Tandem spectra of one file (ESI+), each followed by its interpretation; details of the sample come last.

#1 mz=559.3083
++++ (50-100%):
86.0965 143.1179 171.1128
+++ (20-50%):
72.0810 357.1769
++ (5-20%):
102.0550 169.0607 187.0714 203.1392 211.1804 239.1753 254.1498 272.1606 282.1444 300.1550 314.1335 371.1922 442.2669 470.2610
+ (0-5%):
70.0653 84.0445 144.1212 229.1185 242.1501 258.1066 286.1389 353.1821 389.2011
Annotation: Likely formula C24H42N6O9 ([M+H]+, ion C24H43N6O9+). Confidence 0.92. RT = 1.7 min.
Assigned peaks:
- 72.0810 = C4H10N+
- 84.0445 = C4H6NO+
- 86.0965 = C5H12N+
- 102.0550 = C4H8NO2+
- 143.1179 = C7H15N2O+
- 169.0607 = C7H9N2O3+
- 171.1128 = C8H15N2O2+
- 187.0714 = C7H11N2O4+
- 203.1392 = C9H19N2O3+
- 211.1804 = C12H23N2O+
- 239.1753 = C13H23N2O2+
- 254.1498 = C12H20N3O3+
- 272.1606 = C12H22N3O4+
- 282.1444 = C13H20N3O4+
- 300.1550 = C13H22N3O5+
- 357.1769 = C15H25N4O6+
- 371.1922 = C16H27N4O6+
- 442.2669 = C20H36N5O6+
- 470.2610 = C21H36N5O7+ (loss of C3H7NO2)

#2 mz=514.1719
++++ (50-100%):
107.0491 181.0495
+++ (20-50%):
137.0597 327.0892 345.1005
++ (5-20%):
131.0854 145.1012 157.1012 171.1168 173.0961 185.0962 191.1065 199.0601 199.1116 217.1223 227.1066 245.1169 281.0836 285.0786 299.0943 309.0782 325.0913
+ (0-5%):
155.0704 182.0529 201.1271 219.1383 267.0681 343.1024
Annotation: Level 4: C20H30F2NO12+. RT = 2.1 min.
Assigned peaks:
- 107.0491 = C7H7O+
- 131.0854 = C10H11+
- 137.0597 = C8H9O2+
- 145.1012 = C11H13+
- 157.1012 = C12H13+
- 171.1168 = C13H15+
- 173.0961 = C12H13O+
- 181.0495 = C9H9O4+
- 185.0962 = C13H13O+
- 191.1065 = C12H15O2+
- 199.0601 = C9H11O5+
- 199.1116 = C14H15O+
- 217.1223 = C14H17O2+
- 245.1169 = C15H17O3+
- 281.0836 = C11H15F2O6+
- 285.0786 = C10H15F2O7+
- 299.0943 = C11H17F2O7+
- 309.0782 = C12H15F2O7+
- 325.0913 = C12H18FO9+
- 327.0892 = C12H17F2O8+

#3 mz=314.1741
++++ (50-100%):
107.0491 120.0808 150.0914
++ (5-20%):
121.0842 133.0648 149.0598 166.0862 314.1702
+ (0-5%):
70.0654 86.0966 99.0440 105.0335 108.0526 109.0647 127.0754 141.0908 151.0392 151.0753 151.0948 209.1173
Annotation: The ion is C19H24NO3+. Confidence 1.00. RT = 2.1 min.
Assigned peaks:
- 107.0491 = C7H7O+
- 120.0808 = C8H10N+
- 133.0648 = C9H9O+
- 149.0598 = C9H9O2+
- 150.0914 = C9H12NO+
- 166.0862 = C9H12NO2+

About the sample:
Source given for the study: environmental samples
Instrument: Q Exactive
Preparation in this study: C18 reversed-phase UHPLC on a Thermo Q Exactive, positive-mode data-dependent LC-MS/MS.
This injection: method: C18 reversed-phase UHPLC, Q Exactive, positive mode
Dataset: EMP 500 Metabolomics
